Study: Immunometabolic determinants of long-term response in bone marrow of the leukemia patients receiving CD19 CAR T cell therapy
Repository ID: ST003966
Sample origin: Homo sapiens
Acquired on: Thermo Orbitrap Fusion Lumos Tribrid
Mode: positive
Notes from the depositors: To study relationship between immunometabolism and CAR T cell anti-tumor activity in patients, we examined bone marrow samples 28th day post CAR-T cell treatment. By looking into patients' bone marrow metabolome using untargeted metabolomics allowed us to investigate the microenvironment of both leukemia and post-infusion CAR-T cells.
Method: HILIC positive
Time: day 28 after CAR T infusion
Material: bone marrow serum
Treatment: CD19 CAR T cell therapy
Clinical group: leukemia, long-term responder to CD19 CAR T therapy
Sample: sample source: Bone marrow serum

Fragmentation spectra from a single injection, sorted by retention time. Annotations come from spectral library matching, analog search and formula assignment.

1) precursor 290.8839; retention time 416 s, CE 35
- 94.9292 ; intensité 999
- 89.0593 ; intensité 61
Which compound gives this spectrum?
No confident match or formula.

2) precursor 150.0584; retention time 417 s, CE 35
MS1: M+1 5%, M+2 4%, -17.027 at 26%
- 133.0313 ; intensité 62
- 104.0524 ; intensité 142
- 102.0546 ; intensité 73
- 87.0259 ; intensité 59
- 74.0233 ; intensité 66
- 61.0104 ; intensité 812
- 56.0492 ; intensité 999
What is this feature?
C5H11NO2S, seen as [M+H]+. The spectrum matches Methionine, CSCCC(N)C(=O)O (MSI level 2).
Peak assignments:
- 56.0492 = C3H6N+ (loss of C2H6O2S)
- 61.0104 = C2H5S+ (loss of C3H7NO2)
- 74.0233 = C2H4NO2+ (loss of C3H8S)
- 87.0259 = C4H7S+ (loss of CH5NO2)
- 102.0546 = C4H8NO2+ (loss of CH4S)
- 104.0524 = C4H10NS+ (loss of CH2O2)
- 133.0313 = C5H9O2S+ (loss of NH3)

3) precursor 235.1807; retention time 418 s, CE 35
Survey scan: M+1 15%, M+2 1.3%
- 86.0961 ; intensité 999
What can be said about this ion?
C14H23N2O+; most likely C14H22N2O as [M+H]+. No structure assigned.
Peak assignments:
- 86.0961 = C5H12N+

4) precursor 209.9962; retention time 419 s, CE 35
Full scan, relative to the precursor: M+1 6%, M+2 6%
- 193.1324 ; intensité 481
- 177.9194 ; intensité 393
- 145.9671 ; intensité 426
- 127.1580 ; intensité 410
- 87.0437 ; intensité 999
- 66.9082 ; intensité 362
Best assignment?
No confident match or formula.

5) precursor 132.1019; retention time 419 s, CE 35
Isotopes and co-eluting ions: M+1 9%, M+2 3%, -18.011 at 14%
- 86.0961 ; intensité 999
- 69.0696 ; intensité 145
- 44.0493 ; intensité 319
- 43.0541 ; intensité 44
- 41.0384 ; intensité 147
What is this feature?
C6H13NO2, [M+H]+: Leucine or an isomer (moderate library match). CC(C)CC(N)C(=O)O The isomer Norleucine (CCCCC(N)C(=O)O) fits about as well.
Peak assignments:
- 41.0384 = C3H5+ (loss of C3H9NO2)
- 43.0541 = C3H7+ (loss of C3H7NO2)
- 44.0493 = C2H6N+ (loss of C4H8O2)
- 69.0696 = C5H9+ (loss of CH5NO2)
- 86.0961 = C5H12N+ (loss of CH2O2)

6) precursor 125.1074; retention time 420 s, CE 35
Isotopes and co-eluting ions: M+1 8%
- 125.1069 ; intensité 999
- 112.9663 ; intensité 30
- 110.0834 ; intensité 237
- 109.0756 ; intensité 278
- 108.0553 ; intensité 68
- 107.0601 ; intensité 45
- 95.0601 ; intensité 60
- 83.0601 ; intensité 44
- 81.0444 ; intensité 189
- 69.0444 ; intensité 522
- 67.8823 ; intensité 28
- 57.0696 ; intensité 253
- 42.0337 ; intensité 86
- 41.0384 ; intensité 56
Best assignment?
The ion is C7H13N2+.
Peak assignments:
- 41.0384 = C3H5+ (loss of C4H8N2)
- 42.0337 = C2H4N+ (loss of C5H9N)
- 57.0696 = C4H9+ (loss of C3H4N2)
- 69.0444 = C3H5N2+ (loss of C4H8)
- 81.0444 = C4H5N2+ (loss of C3H8)
- 83.0601 = C4H7N2+ (loss of C3H6)
- 95.0601 = C5H7N2+ (loss of C2H6)
- 109.0756 = C6H9N2+ (loss of CH4)
- 125.1069 = precursor

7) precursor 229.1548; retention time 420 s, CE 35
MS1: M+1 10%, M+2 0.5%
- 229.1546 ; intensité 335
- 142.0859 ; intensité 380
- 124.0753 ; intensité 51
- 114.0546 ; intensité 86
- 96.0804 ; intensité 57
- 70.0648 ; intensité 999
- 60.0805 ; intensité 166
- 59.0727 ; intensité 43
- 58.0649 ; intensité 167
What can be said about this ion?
The ion is C11H21N2O3+. Class: Carboxylic acids and derivatives.
Peak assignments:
- 58.0649 = C3H8N+
- 60.0805 = C3H10N+
- 70.0648 = C4H8N+
- 96.0804 = C6H10N+
- 114.0546 = C5H8NO2+
- 124.0753 = C7H10NO+
- 142.0859 = C7H12NO2+ (loss of C4H9NO)
- 229.1546 = precursor
Possible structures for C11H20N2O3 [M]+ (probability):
- Tmap, CC(C(=O)N1CCCC1C(=O)[O-])[N+](C)(C)C (0.30)
- none of these (0.70)

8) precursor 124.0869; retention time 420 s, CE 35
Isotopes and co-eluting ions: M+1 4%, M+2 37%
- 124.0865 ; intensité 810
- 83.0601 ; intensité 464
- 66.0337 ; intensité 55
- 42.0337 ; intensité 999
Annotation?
The ion is C6H10N3+.
Peak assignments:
- 42.0337 = C2H4N+ (loss of C4H6N2)
- 66.0337 = C4H4N+ (loss of C2H6N2)
- 83.0601 = C4H7N2+ (loss of C2H3N)
- 124.0865 = precursor

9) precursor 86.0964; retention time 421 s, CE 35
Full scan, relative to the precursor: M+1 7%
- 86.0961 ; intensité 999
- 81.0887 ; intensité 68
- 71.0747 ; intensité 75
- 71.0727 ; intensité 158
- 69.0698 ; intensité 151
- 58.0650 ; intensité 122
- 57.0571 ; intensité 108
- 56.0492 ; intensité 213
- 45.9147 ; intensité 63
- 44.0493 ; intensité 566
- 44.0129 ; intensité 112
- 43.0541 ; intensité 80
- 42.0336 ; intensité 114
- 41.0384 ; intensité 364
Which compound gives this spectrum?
The ion is C5H12N+. May be an in-source fragment.
Peak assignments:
- 41.0384 = C3H5+ (loss of C2H7N)
- 42.0336 = C2H4N+ (loss of C3H8)
- 43.0541 = C3H7+ (loss of C2H5N)
- 44.0493 = C2H6N+ (loss of C3H6)
- 56.0492 = C3H6N+ (loss of C2H6)
- 58.0650 = C3H8N+ (loss of C2H4)
- 69.0698 = C5H9+ (loss of NH3)
- 86.0961 = precursor

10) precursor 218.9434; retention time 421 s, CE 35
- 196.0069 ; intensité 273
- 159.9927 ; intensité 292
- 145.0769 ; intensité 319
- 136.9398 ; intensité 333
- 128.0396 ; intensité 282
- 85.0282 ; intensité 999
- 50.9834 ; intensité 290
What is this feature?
No confident match or formula.

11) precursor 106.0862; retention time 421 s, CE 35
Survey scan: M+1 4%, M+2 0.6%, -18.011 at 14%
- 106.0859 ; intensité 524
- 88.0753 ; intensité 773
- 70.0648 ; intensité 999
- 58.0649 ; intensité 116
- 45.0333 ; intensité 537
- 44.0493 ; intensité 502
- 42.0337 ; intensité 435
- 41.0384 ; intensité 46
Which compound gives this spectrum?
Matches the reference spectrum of Diethanolamine. Formula C4H11NO2, ion [M+H]+, structure C(O)CNCCO.
Peak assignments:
- 41.0384 = C3H5+ (loss of CH7NO2)
- 42.0337 = C2H4N+ (loss of C2H8O2)
- 44.0493 = C2H6N+ (loss of C2H6O2)
- 45.0333 = C2H5O+ (loss of C2H7NO)
- 70.0648 = C4H8N+ (loss of 2 H2O)
- 88.0753 = C4H10NO+ (loss of H2O)
- 106.0859 = precursor

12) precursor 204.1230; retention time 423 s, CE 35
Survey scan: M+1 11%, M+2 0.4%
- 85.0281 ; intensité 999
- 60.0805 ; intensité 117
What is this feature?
The ion is C9H18NO4+.
Peak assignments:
- 60.0805 = C3H10N+
- 85.0281 = C4H5O2+

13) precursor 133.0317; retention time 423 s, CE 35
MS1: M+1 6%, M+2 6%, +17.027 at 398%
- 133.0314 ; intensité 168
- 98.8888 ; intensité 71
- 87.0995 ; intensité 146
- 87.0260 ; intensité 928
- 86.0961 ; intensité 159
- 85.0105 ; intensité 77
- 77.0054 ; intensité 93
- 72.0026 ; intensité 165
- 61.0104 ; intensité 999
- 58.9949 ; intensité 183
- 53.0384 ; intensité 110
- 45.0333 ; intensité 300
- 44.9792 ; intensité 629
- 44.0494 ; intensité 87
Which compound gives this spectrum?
Ion C5H9O2S+; neutral C5H8O2S, RDBE 2; structure open.
Peak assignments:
- 44.9792 = CHS+ (loss of C4H8O2)
- 45.0333 = C2H5O+ (loss of C3H4OS)
- 53.0384 = C4H5+ (loss of CH4O2S)
- 58.9949 = C2H3S+ (loss of C3H6O2)
- 61.0104 = C2H5S+ (loss of C3H4O2)
- 77.0054 = C2H5OS+ (loss of C3H4O)
- 85.0105 = C4H5S+ (loss of CH4O2)
- 87.0260 = C4H7S+ (loss of CH2O2)
- 133.0314 = precursor

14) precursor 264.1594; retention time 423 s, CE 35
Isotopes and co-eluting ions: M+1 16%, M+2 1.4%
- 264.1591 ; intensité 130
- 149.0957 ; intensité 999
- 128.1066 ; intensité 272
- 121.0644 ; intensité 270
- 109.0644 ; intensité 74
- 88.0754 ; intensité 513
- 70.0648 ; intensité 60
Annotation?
The ion is C15H22NO3+.
Peak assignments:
- 70.0648 = C4H8N+
- 88.0754 = C4H10NO+
- 109.0644 = C7H9O+
- 121.0644 = C8H9O+
- 128.1066 = C7H14NO+
- 149.0957 = C10H13O+
- 264.1591 = precursor

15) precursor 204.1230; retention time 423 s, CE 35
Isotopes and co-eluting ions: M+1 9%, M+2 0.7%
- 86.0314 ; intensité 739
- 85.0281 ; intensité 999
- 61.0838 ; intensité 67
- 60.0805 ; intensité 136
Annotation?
The ion is C9H18NO4+.
Peak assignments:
- 60.0805 = C3H10N+
- 85.0281 = C4H5O2+
Possible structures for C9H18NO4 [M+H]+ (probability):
- Acetylcarnitine, CC(=O)OC(CC(=O)O)C[N+](C)(C)C (0.30)
- none of these (0.70)

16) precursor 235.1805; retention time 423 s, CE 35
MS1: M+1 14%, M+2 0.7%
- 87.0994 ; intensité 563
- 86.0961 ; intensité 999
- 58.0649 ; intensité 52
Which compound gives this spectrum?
C14H23N2O+; most likely C14H22N2O as [M+H]+. No structure assigned.
Peak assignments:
- 58.0649 = C3H8N+
- 86.0961 = C5H12N+

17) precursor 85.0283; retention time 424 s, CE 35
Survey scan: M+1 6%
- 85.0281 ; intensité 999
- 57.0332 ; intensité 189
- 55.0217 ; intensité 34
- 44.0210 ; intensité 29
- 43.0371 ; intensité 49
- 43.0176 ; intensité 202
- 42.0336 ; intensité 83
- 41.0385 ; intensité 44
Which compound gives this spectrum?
The ion is C4H5O2+. May be an in-source fragment.
Peak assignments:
- 41.0385 = C3H5+ (loss of CO2)
- 43.0176 = C2H3O+ (loss of C2H2O)
- 57.0332 = C3H5O+ (loss of CO)
- 85.0281 = precursor

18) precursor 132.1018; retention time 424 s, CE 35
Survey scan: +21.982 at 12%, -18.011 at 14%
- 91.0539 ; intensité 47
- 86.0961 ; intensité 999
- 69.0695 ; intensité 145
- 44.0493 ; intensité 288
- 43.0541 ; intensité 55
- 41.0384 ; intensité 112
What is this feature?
Formula C6H13NO2, ion [M+H]+. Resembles Leucine (CC(C)CC(N)C(=O)O) but not peak for peak; possibly an isomer. Ambiguous: Norleucine (CCCCC(N)C(=O)O) fits too.
Peak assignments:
- 41.0384 = C3H5+ (loss of C3H9NO2)
- 43.0541 = C3H7+ (loss of C3H7NO2)
- 44.0493 = C2H6N+ (loss of C4H8O2)
- 69.0695 = C5H9+ (loss of CH5NO2)
- 86.0961 = C5H12N+ (loss of CH2O2)

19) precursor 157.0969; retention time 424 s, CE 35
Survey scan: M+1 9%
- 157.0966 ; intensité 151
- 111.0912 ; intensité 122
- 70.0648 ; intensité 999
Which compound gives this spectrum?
C7H13N2O2+; most likely C7H12N2O2 as [M+H]+. No structure assigned.
Peak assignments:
- 70.0648 = C4H8N+ (loss of C3H5NO2)
- 111.0912 = C6H11N2+ (loss of CH2O2)
- 157.0966 = precursor
Possible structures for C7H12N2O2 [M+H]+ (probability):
- 4-Homoectoine, CC1=NCCCC(C(=O)O)N1 (0.16)
- none of these (0.84)

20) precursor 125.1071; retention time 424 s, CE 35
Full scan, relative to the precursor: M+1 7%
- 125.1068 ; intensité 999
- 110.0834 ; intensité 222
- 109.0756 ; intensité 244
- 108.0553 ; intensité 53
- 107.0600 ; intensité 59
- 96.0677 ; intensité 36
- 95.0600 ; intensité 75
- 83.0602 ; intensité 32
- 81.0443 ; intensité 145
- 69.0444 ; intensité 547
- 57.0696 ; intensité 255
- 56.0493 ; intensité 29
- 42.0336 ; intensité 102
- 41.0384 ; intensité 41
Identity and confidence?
The ion is C7H13N2+.
Peak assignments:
- 41.0384 = C3H5+ (loss of C4H8N2)
- 42.0336 = C2H4N+ (loss of C5H9N)
- 56.0493 = C3H6N+ (loss of C4H7N)
- 57.0696 = C4H9+ (loss of C3H4N2)
- 69.0444 = C3H5N2+ (loss of C4H8)
- 81.0443 = C4H5N2+ (loss of C3H8)
- 83.0602 = C4H7N2+ (loss of C3H6)
- 95.0600 = C5H7N2+ (loss of C2H6)
- 109.0756 = C6H9N2+ (loss of CH4)
- 125.1068 = precursor

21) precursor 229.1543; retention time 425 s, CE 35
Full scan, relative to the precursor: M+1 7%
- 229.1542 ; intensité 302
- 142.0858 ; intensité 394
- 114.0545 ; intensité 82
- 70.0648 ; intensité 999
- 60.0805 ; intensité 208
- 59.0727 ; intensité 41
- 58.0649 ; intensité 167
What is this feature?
The ion is C11H21N2O3+.
Peak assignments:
- 58.0649 = C3H8N+
- 60.0805 = C3H10N+
- 70.0648 = C4H8N+
- 114.0545 = C5H8NO2+
- 142.0858 = C7H12NO2+ (loss of C4H9NO)
- 229.1542 = precursor
Possible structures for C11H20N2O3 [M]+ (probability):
- Tmap, CC(C(=O)N1CCCC1C(=O)[O-])[N+](C)(C)C (0.30)
- none of these (0.70)

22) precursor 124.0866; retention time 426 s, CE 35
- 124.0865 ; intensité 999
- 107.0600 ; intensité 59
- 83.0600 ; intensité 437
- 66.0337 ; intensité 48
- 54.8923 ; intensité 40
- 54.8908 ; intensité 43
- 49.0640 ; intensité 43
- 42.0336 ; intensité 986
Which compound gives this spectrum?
The ion is C6H10N3+.
Peak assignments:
- 42.0336 = C2H4N+ (loss of C4H6N2)
- 66.0337 = C4H4N+ (loss of C2H6N2)
- 83.0600 = C4H7N2+ (loss of C2H3N)
- 107.0600 = C6H7N2+ (loss of NH3)
- 124.0865 = precursor

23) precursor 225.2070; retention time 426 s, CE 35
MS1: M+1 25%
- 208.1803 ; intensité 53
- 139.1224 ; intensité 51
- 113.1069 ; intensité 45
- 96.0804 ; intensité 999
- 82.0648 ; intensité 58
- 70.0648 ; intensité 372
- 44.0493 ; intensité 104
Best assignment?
C12H25N4+; most likely C12H24N4 as [M+H]+. No structure assigned.
Peak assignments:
- 44.0493 = C2H6N+
- 70.0648 = C4H8N+
- 82.0648 = C5H8N+
- 96.0804 = C6H10N+
- 113.1069 = C6H13N2+
- 139.1224 = C8H15N2+ (loss of C4H10N2)
- 208.1803 = C12H22N3+ (loss of NH3)
Possible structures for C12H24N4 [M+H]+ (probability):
- CC1CC2NC(C)NC3NC(C)CC(N1)C23 (0.09)
- 5,12-dimethyl-1,4,8,11-tetrazacyclotetradeca-4,11-diene, CC1=NCCNCCC(C)=NCCNCC1 (0.08)
- CC1CC2NC(C)CC3NC(C)CC(N1)N32 (0.07)
- none of these (0.76)

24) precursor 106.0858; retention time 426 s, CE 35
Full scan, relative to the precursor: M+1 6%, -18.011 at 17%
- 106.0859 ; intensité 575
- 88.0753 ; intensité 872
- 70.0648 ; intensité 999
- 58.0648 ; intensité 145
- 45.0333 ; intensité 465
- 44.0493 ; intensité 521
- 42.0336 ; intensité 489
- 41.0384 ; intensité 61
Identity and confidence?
[M+H]+, C4H11NO2, OCCNCCO, Diethanolamine [level 2].
Peak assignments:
- 41.0384 = C3H5+ (loss of CH7NO2)
- 42.0336 = C2H4N+ (loss of C2H8O2)
- 44.0493 = C2H6N+ (loss of C2H6O2)
- 45.0333 = C2H5O+ (loss of C2H7NO)
- 70.0648 = C4H8N+ (loss of 2 H2O)
- 88.0753 = C4H10NO+ (loss of H2O)
- 106.0859 = precursor

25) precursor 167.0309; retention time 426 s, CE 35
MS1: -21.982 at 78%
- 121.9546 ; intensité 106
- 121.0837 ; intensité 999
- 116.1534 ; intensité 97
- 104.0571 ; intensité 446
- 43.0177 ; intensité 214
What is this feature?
Unassigned.

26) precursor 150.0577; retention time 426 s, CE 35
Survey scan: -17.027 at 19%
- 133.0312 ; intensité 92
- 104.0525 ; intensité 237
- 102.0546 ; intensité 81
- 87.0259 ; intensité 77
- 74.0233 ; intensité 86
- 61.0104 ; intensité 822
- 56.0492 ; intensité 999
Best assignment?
C5H11NO2S, seen as [M+H]+. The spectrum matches Methionine, CSCCC(N)C(=O)O (MSI level 2).
Peak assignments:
- 56.0492 = C3H6N+ (loss of C2H6O2S)
- 61.0104 = C2H5S+ (loss of C3H7NO2)
- 74.0233 = C2H4NO2+ (loss of C3H8S)
- 87.0259 = C4H7S+ (loss of CH5NO2)
- 102.0546 = C4H8NO2+ (loss of CH4S)
- 104.0525 = C4H10NS+ (loss of CH2O2)
- 133.0312 = C5H9O2S+ (loss of NH3)

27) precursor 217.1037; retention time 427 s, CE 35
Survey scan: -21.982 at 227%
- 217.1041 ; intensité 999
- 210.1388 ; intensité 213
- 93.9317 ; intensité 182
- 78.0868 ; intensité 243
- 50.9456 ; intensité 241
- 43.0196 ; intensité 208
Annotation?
Unknown.

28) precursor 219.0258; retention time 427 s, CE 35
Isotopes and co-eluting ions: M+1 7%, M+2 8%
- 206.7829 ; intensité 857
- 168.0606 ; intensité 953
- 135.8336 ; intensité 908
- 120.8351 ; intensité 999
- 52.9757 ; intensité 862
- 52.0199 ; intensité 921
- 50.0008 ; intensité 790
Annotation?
Unassigned.

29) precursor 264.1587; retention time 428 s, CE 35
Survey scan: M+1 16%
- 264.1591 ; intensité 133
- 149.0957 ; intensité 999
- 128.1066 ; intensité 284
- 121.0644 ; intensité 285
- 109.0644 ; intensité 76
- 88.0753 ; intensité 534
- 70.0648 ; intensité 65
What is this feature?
C15H22NO3+; most likely C15H21NO3 as [M+H]+. No structure assigned.
Peak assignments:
- 70.0648 = C4H8N+
- 88.0753 = C4H10NO+
- 109.0644 = C7H9O+
- 121.0644 = C8H9O+
- 128.1066 = C7H14NO+
- 149.0957 = C10H13O+
- 264.1591 = precursor
Possible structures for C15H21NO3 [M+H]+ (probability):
- 1-(4-methoxyphenyl)-2-methyl-2-morpholin-4-ylpropan-1-one, COc1ccc(C(=O)C(C)(C)N2CCOCC2)cc1 (0.49)
- 1-(3-methoxyphenyl)-2-methyl-2-morpholin-4-ylpropan-1-one, COc1cccc(C(=O)C(C)(C)N2CCOCC2)c1 (0.26)
- none of these (0.25)

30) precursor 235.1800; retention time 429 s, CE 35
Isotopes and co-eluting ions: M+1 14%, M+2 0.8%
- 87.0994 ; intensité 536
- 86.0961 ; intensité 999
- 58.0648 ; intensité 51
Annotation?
C14H23N2O+; most likely C14H22N2O as [M+H]+. No structure assigned.
Peak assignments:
- 58.0648 = C3H8N+
- 86.0961 = C5H12N+

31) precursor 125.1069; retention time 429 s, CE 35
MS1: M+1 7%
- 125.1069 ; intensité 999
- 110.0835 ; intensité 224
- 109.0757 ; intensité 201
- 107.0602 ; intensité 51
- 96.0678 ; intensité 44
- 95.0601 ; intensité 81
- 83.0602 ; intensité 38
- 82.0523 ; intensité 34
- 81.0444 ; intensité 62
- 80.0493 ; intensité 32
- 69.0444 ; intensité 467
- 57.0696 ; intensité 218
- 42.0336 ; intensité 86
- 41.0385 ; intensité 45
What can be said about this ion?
The ion is C7H13N2+. Class: Azoles.
Peak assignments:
- 41.0385 = C3H5+ (loss of C4H8N2)
- 42.0336 = C2H4N+ (loss of C5H9N)
- 57.0696 = C4H9+ (loss of C3H4N2)
- 69.0444 = C3H5N2+ (loss of C4H8)
- 80.0493 = C5H6N+ (loss of C2H7N)
- 81.0444 = C4H5N2+ (loss of C3H8)
- 83.0602 = C4H7N2+ (loss of C3H6)
- 95.0601 = C5H7N2+ (loss of C2H6)
- 109.0757 = C6H9N2+ (loss of CH4)
- 125.1069 = precursor

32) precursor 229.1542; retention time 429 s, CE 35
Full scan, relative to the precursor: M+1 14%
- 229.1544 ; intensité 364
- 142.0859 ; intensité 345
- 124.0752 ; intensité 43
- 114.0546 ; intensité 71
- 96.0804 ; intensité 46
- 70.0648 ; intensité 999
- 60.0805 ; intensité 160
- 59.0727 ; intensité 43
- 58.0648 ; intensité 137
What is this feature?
The ion is C11H21N2O3+.
Peak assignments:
- 58.0648 = C3H8N+
- 60.0805 = C3H10N+
- 70.0648 = C4H8N+
- 96.0804 = C6H10N+
- 114.0546 = C5H8NO2+
- 124.0752 = C7H10NO+
- 142.0859 = C7H12NO2+ (loss of C4H9NO)
- 229.1544 = precursor
Possible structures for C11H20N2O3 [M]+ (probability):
- Tmap, CC(C(=O)N1CCCC1C(=O)[O-])[N+](C)(C)C (0.30)
- none of these (0.70)

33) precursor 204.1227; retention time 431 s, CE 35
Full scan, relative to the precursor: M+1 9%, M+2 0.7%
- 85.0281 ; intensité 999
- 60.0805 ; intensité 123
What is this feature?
The ion is C9H18NO4+.
Peak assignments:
- 60.0805 = C3H10N+
- 85.0281 = C4H5O2+
